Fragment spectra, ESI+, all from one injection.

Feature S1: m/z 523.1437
119.048 28
147.043 58 C9H7O2+
175.038 140 C10H7O3+
207.064 999 C11H11O4+
208.069 126
351.108 70 C17H19O8+
369.119 178 C17H21O9+
498.501 24
Annotation?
Likely formula C24H26O13 ([M+H]+, ion C24H27O13+). (p = 0.99). Observed at 3.0 min.

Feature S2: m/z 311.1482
85.029 92 C4H5O2+
93.069 273 C7H9+
107.086 102 C8H11+
119.087 151
121.101 999 C9H13+
139.113 89
149.095 537 C10H13O+
167.103 218
293.139 204 C16H21O5+
311.148 242 C16H23O6+ precursor
What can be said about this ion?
The ion is C16H23O6+. (p = 1.00). Observed at 3.1 min.

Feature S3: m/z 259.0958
105.031 30
189.054 47 C11H9O3+
205.051 42 C11H9O4+
217.046 44
217.091 61
227.070 65 C14H11O3+
229.049 135 C13H9O4+
230.057 30
243.100 35
259.095 999 C15H15O4+ precursor
Annotation?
The ion is C15H15O4+. (p = 0.99). Observed at 3.2 min.
Chance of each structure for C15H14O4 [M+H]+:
5-Methoxyseselin, COc1cc2c(c3oc(=O)ccc13)C=CC(C)(C)O2 (0.11)
Luvangetin, COc1c2c(cc3ccc(=O)oc13)C=CC(C)(C)O2 (0.03)
not listed (0.86)

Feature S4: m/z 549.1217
247.199 72
285.104 90
286.045 223
301.070 999 C16H13O6+
302.070 225
463.672 75
526.988 110
546.334 151
547.345 461
549.124 274 C25H25O14+ precursor
What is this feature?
The ion is C25H25O14+. (p = 0.93). Observed at 3.4 min.
Chance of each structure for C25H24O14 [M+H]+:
COc1c(OC2OC(COC(=O)CC(=O)O)C(O)C(O)C2O)cc2oc(-c3ccc(O)cc3)cc(=O)c2c1O (0.20)
COc1c(OC2OC(COC(=O)CC(=O)O)C(O)C(O)C2O)cc2occ(-c3ccc(O)cc3)c(=O)c2c1O (0.16)
Chrysoeriol 7-O-(6''-malonyl-glucoside), COc1cc(-c2cc(=O)c3c(O)cc(OC4OC(COC(=O)CC(=O)O)C(O)C(O)C4O)cc3o2)ccc1O (0.07)
not listed (0.57)

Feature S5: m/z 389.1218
211.024 78 C9H7O6+
316.054 94
342.076 57
344.051 94
355.092 52
359.078 688 C18H15O8+
360.075 137
374.102 174
375.098 51
389.122 999 C20H21O8+ precursor
Identity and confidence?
Likely formula C20H20O8 ([M+H]+, ion C20H21O8+). (p = 0.94). Observed at 4.5 min.

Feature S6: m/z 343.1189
282.088 140
285.076 87 C16H13O5+
299.090 115 C17H15O5+
309.075 44 C18H13O5+
310.081 65
313.071 286 C17H13O6+
314.073 40
327.087 72 C18H15O6+
328.096 108
343.117 999 C19H19O6+ precursor
Identity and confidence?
C19H18O6, seen as [M+H]+. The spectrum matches Scutellarein tetramethyl ether, COc1ccc(-c2cc(=O)c3c(OC)c(OC)c(OC)cc3o2)cc1 (MSI level 2). Observed at 5.3 min.

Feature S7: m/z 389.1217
313.068 91 C17H13O6+
328.091 41
331.080 126 C17H15O7+
341.061 38
356.087 72
357.094 31 C19H17O7+
359.079 46
373.095 28 C19H17O8+
374.102 56
389.122 999 C20H21O8+ precursor
What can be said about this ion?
[M+H]+ of C20H20O8: Artemetin, COc1ccc(-c2oc3cc(OC)c(OC)c(O)c3c(=O)c2OC)cc1OC, or an isomer much like it. Likely class: Flavonoids. (p = 0.94). Observed at 5.4 min.
Chance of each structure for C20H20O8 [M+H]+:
Artemetin, COc1ccc(-c2oc3cc(OC)c(OC)c(O)c3c(=O)c2OC)cc1OC (0.21)
not listed (0.79)

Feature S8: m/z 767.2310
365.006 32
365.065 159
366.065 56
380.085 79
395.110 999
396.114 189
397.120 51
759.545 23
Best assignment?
The ion is C40H40NaO14+. Likely class: Flavonoids. (p = 1.00). Observed at 5.7 min.

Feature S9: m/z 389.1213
197.006 33
229.044 32
331.085 38
341.067 120 C18H13O7+
344.054 36
356.083 36
359.076 247 C18H15O8+
360.083 90
374.100 57
389.123 999 C20H21O8+ precursor
Identity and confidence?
[M+H]+ of C20H20O8: 5-Demethylnobiletin, COc1ccc(-c2cc(=O)c3c(O)c(OC)c(OC)c(OC)c3o2)cc1OC, or an isomer much like it. Likely class: Flavonoids. (p = 0.95). Observed at 6.0 min.
Chance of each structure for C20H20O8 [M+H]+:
5-Demethylnobiletin, COc1ccc(-c2cc(=O)c3c(O)c(OC)c(OC)c(OC)c3o2)cc1OC (0.42)
UNII-8YB4C23QVN, COc1ccc(-c2cc(=O)c3c(OC)c(OC)c(O)c(OC)c3o2)cc1OC (0.07)
not listed (0.51)

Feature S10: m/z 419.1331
285.039 25 C15H9O6+
328.058 90
343.042 29
361.096 61
371.079 98 C19H15O8+
372.069 36
389.085 358 C19H17O9+
390.092 64
404.110 69
419.134 999 C21H23O9+ precursor
Best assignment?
Likely formula C21H22O9 ([M+H]+, ion C21H23O9+). (p = 0.95). Observed at 6.3 min.
Chance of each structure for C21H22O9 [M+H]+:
Natsudaidain, COc1ccc(-c2oc3c(OC)c(OC)c(OC)c(OC)c3c(=O)c2O)cc1OC (0.10)
8-Hydroxy-3,5,7,3',4',5'-hexamethoxyflavone, COc1cc(-c2oc3c(O)c(OC)cc(OC)c3c(=O)c2OC)cc(OC)c1OC (0.07)
Grantioidinin, COc1ccc(OC)c(-c2oc3c(OC)c(OC)c(OC)c(O)c3c(=O)c2OC)c1 (0.03)
not listed (0.80)

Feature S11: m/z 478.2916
97.104 61
251.068 61
253.917 78
269.081 65
307.284 63
337.239 122 C20H33O4+
337.273 999 C21H37O3+
338.277 188
409.842 72
460.301 79
What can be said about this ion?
[M+H]+ of LPE 18:2, C23H44NO7P (rule-based lipid annotation). Observed at 6.8 min.

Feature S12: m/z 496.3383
104.105 112 C5H14NO+
184.071 427
258.111 143
266.091 117
412.977 112
417.233 123
426.422 126
429.273 143 C23H42O5P+
494.349 117
496.343 999 C24H51NO7P+ precursor
Annotation?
Fragments are those of a lysophosphatidylcholine. Mass fits LPC 16:0, C24H50NO7P, as [M+H]+. Observed at 7.3 min.

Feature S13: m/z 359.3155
85.101 170 C6H13+
95.085 104 C7H11+
97.100 123 C7H13+
109.102 86 C8H13+
249.257 87 C18H33+
267.267 999 C18H35O+
268.275 160
285.277 80 C18H37O2+
341.303 778 C21H41O3+
342.310 155
Which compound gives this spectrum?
The ion is C21H43O4+. (p = 1.00). Observed at 10.4 min.

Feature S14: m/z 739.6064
359.247 27
378.290 185
378.791 81
379.292 29
381.297 999
382.300 213
383.301 24
557.444 131 C32H61O7+
557.948 92
558.451 30
Which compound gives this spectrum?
The ion is C42H84NaO8+. (p = 0.97). Observed at 10.4 min.

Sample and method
Organism or sample type: Citrus sinensis
Instrument: maXis 4G
Preparation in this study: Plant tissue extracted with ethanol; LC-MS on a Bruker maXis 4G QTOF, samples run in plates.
Genotype: rootstock: Swingle
Strain: Valencia
Material: Leaf
Health: Sick
Hlb disease rating: 5
Study: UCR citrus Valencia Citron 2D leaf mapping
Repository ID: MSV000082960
